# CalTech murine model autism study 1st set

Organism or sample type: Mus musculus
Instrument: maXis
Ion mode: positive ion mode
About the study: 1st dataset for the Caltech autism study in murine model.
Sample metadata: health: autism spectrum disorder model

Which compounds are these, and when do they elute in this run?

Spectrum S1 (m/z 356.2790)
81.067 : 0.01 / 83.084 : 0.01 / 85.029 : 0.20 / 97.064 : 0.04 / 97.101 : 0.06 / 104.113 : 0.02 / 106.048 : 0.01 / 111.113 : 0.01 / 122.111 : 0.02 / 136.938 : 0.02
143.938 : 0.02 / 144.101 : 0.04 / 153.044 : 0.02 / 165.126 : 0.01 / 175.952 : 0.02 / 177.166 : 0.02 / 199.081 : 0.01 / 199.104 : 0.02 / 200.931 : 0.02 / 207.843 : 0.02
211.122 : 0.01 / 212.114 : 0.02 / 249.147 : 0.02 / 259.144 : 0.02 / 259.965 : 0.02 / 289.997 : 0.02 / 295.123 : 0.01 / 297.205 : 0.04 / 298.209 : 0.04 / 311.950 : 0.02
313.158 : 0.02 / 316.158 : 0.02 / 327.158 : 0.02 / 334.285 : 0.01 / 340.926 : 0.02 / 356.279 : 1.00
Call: CAR 13:1, C20H37NO4, [M+H]+; acylcarnitine by its class-specific fragments. Elutes at 7.2 min.
Annotated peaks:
85.029: C4H5O2+
97.064: C6H9O+
97.101: C7H13+
106.048: C3H8NO3+
144.101: C7H14NO2+
165.126: C11H17O+ (loss of C9H21NO3)
297.205: C17H29O4+ (loss of C3H9N)
356.279: precursor

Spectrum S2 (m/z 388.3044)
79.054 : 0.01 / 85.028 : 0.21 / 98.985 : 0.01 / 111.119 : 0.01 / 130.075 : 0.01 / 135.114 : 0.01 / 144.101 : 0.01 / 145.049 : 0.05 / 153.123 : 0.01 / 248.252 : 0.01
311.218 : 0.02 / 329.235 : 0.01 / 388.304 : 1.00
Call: [M+H]+ of CAR 14:0;O, C21H41NO5 (rule-based lipid annotation). Elutes at 7.1 min.
Annotated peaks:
79.054: C6H7+
85.028: C4H5O2+
144.101: C7H14NO2+
145.049: C6H9O4+
311.218: C18H31O4+ (loss of C3H11NO)
388.304: precursor

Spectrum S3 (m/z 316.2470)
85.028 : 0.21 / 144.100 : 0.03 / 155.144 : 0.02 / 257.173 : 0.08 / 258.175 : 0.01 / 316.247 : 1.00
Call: Fragments are those of a acylcarnitine. Mass fits CAR 10:0, C17H33NO4, as [M+H]+. Elutes at 6.4 min.
Annotated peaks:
85.028: C4H5O2+
144.100: C7H14NO2+ (loss of C10H20O2)
257.173: C14H25O4+ (loss of C3H9N)
316.247: precursor

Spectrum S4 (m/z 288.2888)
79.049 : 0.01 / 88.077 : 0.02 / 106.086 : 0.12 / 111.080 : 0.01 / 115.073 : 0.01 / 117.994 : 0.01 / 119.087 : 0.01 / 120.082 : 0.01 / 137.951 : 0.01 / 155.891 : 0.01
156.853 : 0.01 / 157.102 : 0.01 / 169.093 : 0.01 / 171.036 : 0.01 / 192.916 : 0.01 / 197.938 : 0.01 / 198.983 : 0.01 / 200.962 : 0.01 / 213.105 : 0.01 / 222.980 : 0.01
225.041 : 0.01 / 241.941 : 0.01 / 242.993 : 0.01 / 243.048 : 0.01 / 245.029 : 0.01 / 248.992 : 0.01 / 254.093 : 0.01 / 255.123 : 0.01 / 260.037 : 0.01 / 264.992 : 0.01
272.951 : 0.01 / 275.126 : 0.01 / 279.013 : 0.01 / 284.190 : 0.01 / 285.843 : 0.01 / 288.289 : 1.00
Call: Ion formula C17H38NO2+; adduct and structure open. Estimated probability 0.98. Elutes at 7.0 min.
Ranked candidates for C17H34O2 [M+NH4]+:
Methyl hexadecanoate, CCCCCCCCCCCCCCCC(=O)OC 0.30
FA 17:0, CCCCCCCCCCCCCCCCC(=O)O 0.17
something else 0.53
Annotated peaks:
106.086: C4H12NO2+ (loss of C13H26)
111.080: C7H11O+ (loss of C10H27NO)
288.289: precursor

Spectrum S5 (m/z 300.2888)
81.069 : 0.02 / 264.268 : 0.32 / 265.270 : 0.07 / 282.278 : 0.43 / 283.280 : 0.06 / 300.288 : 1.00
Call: Likely formula C18H37NO2 ([M+H]+, ion C18H38NO2+). Estimated probability 0.95. Elutes at 6.2 min.
Annotated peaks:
81.069: C6H9+
264.268: C18H34N+ (loss of 2 H2O)
282.278: C18H36NO+ (loss of H2O)
300.288: precursor

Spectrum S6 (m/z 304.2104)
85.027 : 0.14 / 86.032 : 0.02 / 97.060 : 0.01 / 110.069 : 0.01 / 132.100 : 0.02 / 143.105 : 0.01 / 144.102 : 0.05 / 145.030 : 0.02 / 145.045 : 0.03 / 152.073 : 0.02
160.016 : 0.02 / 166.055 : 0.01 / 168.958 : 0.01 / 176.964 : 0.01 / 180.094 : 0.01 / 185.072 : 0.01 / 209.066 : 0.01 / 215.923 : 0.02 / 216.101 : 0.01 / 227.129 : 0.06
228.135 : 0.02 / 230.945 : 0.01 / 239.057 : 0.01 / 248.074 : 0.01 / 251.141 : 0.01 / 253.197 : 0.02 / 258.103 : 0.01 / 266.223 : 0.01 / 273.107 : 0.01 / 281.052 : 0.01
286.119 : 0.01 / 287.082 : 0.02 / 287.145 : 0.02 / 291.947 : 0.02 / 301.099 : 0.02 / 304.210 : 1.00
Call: CAR 8:0;O, C15H29NO5, [M+H]+; acylcarnitine by its class-specific fragments. The places of the oxygens and of any double bond are not determined. Elutes at 4.4 min.
Annotated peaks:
132.100: C6H14NO2+ (loss of C9H16O3)
144.102: C7H14NO2+ (loss of C8H16O3)
304.210: precursor

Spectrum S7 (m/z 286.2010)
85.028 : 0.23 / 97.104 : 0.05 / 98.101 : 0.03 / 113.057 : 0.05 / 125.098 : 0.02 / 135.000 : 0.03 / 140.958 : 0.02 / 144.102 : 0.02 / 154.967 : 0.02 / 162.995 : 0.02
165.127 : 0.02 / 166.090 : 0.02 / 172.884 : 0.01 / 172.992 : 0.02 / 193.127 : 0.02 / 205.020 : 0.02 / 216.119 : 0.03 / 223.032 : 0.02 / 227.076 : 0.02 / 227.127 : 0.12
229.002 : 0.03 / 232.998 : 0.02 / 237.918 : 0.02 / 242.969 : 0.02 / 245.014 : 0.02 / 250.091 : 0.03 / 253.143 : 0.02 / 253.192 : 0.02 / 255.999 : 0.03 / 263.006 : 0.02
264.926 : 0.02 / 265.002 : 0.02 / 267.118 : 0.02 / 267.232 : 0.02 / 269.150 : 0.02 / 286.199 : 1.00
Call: Level 3: CAR 8:1 | C15H27NO4 | [M+H]+. Elutes at 5.1 min.
Annotated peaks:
85.028: C4H5O2+
165.127: C11H17O+ (loss of C4H11NO3)
227.127: C12H19O4+ (loss of C3H9N)
286.199: precursor

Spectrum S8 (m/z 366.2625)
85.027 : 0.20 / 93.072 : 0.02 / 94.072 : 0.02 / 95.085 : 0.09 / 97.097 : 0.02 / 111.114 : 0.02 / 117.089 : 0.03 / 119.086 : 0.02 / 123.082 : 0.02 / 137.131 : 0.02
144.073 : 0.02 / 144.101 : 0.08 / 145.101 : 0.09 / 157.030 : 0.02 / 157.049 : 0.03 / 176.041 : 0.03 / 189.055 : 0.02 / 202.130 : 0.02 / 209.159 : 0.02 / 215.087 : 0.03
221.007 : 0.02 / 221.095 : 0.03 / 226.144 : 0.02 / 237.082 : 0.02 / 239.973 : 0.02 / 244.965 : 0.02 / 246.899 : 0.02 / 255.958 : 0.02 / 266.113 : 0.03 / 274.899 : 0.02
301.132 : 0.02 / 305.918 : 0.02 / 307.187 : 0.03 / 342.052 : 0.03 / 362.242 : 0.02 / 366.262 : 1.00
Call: [M+H]+ of CAR 14:3, C21H35NO4 (rule-based lipid annotation). Elutes at 6.7 min.
Annotated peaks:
95.085: C7H11+
119.086: C9H11+
137.131: C10H17+
144.101: C7H14NO2+
145.101: C11H13+
157.049: C7H9O4+
307.187: C18H27O4+ (loss of C3H9N)

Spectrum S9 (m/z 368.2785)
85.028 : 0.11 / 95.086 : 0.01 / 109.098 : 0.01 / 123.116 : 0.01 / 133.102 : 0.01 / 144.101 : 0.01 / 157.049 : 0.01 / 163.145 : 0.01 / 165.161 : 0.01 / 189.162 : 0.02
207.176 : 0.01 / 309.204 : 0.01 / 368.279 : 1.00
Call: Level 3: CAR 14:2 | C21H37NO4 | [M+H]+. Double-bond position and branching are not determined. Elutes at 7.1 min.
Annotated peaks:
85.028: C4H5O2+
95.086: C7H11+
123.116: C9H15+
144.101: C7H14NO2+
157.049: C7H9O4+
189.162: C14H21+ (loss of C7H17NO4)
309.204: C18H29O4+ (loss of C3H9N)
368.279: precursor

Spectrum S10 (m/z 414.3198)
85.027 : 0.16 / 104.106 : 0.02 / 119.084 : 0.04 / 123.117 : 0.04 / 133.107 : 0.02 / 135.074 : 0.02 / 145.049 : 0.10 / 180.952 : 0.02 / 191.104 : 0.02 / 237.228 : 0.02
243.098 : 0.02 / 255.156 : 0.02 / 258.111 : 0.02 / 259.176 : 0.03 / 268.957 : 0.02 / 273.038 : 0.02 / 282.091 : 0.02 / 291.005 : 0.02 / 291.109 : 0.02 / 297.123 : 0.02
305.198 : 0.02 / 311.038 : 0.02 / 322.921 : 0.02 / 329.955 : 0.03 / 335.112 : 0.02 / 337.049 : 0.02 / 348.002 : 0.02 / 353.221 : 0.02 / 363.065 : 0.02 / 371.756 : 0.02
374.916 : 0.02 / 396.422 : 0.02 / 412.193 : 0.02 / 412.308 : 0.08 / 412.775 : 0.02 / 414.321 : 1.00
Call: Level 3: CAR 16:1;O | C23H43NO5 | [M+H]+. Elutes at 7.4 min.
Annotated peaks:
104.106: C5H14NO+
119.084: C9H11+
145.049: C6H9O4+
255.156: C14H23O4+ (loss of C9H21NO)
414.321: precursor

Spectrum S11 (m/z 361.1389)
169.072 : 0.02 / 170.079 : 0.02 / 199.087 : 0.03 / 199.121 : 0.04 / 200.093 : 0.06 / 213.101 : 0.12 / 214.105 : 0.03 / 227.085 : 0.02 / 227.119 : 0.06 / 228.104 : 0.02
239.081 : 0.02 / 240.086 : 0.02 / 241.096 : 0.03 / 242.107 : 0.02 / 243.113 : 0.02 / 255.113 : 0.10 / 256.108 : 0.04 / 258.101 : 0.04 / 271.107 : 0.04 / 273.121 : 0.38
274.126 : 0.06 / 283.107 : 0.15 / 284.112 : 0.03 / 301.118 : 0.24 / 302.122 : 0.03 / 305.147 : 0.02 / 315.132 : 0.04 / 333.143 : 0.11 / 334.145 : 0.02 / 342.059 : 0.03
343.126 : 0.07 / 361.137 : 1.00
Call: Likely formula C18H20N2O6 ([M+H]+, ion C18H21N2O6+). Estimated probability 0.94. Elutes at 4.8 min.
Ranked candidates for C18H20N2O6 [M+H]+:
CC1=C(CCC(=O)O)C(=Cc2[nH]c(C=O)c(C)c2CCC(=O)O)NC1=O (in silico) 0.09
Cc1c(-c2[nH]c(C=O)c(CCC(=O)O)c2C)[nH]c(C=O)c1CCC(=O)O (in silico) 0.03
Cc1c(C=O)[nH]c(-c2[nH]c(C=O)c(C)c2CCC(=O)O)c1CCC(=O)O (in silico) 0.03
something else 0.85
Annotated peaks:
199.121: C13H15N2+ (loss of C5H6O6)
200.093: C12H12N2O+•
213.101: C13H13N2O+ (loss of C5H8O5)
239.081: C14H11N2O2+ (loss of C4H10O4)
240.086: C11H14NO5+ (loss of C7H7NO)
241.096: C14H13N2O2+ (loss of C4H8O4)
271.107: C15H15N2O3+ (loss of C3H6O3)
273.121: C15H17N2O3+ (loss of C3H4O3)
283.107: C16H15N2O3+ (loss of C2H6O3)
305.147: C16H21N2O4+ (loss of C2O2)
315.132: C17H19N2O4+ (loss of CH2O2)
333.143: C17H21N2O5+ (loss of CO)
343.126: C18H19N2O5+ (loss of H2O)
361.137: precursor

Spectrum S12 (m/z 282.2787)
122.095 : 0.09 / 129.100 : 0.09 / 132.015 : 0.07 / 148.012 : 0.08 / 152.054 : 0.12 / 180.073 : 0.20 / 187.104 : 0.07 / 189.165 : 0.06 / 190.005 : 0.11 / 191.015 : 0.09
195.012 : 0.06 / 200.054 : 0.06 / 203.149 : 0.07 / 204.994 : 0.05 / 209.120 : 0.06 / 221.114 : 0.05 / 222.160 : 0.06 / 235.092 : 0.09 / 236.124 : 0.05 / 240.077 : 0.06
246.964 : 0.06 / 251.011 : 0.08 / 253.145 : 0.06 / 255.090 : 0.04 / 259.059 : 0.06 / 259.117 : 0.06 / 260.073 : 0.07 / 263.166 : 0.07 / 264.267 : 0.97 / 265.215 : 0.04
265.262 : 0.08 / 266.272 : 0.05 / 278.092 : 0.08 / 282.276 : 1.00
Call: Ion formula C18H36NO+; adduct and structure open. Estimated probability 0.94. Elutes at 6.2 min.
Annotated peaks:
122.095: C8H12N+ (loss of C10H24O)
264.267: C18H34N+ (loss of H2O)
282.276: precursor

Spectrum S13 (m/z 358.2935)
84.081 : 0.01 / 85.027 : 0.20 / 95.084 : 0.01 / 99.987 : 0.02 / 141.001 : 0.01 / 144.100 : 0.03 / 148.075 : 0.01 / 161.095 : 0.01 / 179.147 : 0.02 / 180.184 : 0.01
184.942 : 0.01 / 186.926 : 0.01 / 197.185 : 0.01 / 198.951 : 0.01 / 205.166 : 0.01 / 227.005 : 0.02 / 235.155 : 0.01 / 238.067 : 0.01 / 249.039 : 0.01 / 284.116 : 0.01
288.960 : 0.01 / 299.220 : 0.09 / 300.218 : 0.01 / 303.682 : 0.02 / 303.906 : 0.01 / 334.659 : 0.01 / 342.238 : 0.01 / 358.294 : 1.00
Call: Fragments are those of a acylcarnitine. Mass fits CAR 13:0, C20H39NO4, as [M+H]+. Elutes at 7.6 min.
Annotated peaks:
84.081: C5H10N+
95.084: C7H11+
144.100: C7H14NO2+
148.075: C9H10NO+
161.095: C11H13O+ (loss of C9H27NO3)
299.220: C17H31O4+ (loss of C3H9N)
358.294: precursor

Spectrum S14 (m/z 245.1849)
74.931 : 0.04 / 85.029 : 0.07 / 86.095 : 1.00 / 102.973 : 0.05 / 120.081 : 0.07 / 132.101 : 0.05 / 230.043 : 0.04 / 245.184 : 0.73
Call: Likely formula C12H24N2O3 ([M+H]+, ion C12H25N2O3+). Likely class: Carboxylic acids and derivatives. Estimated probability 0.91. Elutes at 3.7 min.
Ranked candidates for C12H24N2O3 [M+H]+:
Leucylleucine, CC(C)CC(N)C(=O)NC(CC(C)C)C(=O)O 0.26
H-Leu-Ile-OH, CCC(C)C(NC(=O)C(N)CC(C)C)C(=O)O 0.09
2-[[(2S)-2-amino-4-methylpentanoyl]amino]hexanoic acid, CCCCC(NC(=O)C(N)CC(C)C)C(=O)O 0.07
H-Ile-Leu-OH, CCC(C)C(N)C(=O)NC(CC(C)C)C(=O)O 0.04
something else 0.54
Annotated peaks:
86.095: C5H12N+ (loss of C7H13NO3)
132.101: C6H14NO2+ (loss of C6H11NO)
245.184: precursor

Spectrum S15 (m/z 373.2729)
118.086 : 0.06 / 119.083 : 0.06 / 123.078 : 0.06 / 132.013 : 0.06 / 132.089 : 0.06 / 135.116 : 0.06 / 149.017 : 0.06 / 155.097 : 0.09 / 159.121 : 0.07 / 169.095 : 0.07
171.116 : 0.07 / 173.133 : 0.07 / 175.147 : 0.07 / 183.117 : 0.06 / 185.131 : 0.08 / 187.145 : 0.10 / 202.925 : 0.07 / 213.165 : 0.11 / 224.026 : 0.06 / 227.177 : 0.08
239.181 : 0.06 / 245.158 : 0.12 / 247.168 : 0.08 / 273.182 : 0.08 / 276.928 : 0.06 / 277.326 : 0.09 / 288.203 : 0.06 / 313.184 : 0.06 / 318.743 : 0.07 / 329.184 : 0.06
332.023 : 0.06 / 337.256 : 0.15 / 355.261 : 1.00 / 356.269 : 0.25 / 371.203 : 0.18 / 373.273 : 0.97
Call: Ion formula C24H37O3+; adduct and structure open. Likely class: Steroids and steroid derivatives. Estimated probability 1.00. Elutes at 6.8 min.
Annotated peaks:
135.116: C10H15+
171.116: C13H15+
175.147: C13H19+ (loss of C11H18O3)
185.131: C14H17+ (loss of C10H20O3)
247.168: C16H23O2+ (loss of C8H14O)
273.182: C18H25O2+ (loss of C6H12O)
355.261: C24H35O2+ (loss of H2O)
356.269: C24H36O2+•
373.273: precursor

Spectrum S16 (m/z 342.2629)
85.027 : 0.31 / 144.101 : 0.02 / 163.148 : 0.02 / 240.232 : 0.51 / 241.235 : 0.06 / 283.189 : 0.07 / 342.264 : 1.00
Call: Fragments are those of a acylcarnitine. Mass fits CAR 12:1, C19H35NO4, as [M+H]+. Elutes at 6.7 min.
Annotated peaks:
85.027: C4H5O2+
144.101: C7H14NO2+ (loss of C12H22O2)
163.148: C12H19+ (loss of C7H17NO4)
240.232: C15H30NO+ (loss of C4H6O3)
283.189: C16H27O4+ (loss of C3H9N)
342.264: precursor

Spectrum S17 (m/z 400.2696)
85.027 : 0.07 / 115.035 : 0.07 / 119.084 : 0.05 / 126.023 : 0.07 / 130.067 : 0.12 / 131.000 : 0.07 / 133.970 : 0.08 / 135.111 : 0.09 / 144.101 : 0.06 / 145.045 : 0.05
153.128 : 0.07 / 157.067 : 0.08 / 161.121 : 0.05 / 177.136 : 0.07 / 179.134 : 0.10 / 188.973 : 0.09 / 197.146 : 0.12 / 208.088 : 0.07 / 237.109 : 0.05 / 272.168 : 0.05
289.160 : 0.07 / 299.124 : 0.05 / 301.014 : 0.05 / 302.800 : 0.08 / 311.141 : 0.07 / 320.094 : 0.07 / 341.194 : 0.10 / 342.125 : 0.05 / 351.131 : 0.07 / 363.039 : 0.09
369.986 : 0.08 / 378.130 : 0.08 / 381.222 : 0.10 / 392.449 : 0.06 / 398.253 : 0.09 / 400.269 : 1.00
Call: [M+H]+ of CAR 14:2;O2, C21H37NO6 (rule-based lipid annotation). The places of the oxygens and of any double bond are not determined. Elutes at 5.6 min.
Annotated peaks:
85.027: C4H5O2+
119.084: C9H11+
133.970: C2NO6+
144.101: C7H14NO2+
341.194: C18H29O6+ (loss of C3H9N)
400.269: precursor

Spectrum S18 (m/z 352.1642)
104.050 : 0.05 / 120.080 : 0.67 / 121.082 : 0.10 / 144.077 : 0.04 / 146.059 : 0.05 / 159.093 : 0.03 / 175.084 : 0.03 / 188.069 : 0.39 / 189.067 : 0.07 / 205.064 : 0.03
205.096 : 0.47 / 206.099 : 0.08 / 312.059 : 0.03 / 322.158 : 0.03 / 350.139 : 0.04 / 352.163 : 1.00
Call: Tentative: H-phe-trp-oh (C20H21N3O3, [M+H]+), NC(Cc1ccccc1)C(=O)NC(Cc1c[nH]c2ccccc12)C(=O)O, or a close isomer. Elutes at 4.4 min.
Annotated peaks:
120.080: C8H10N+
146.059: C9H8NO+
188.069: C11H10NO2+ (loss of C9H12N2O)
205.096: C11H13N2O2+ (loss of C9H9NO)
352.163: precursor
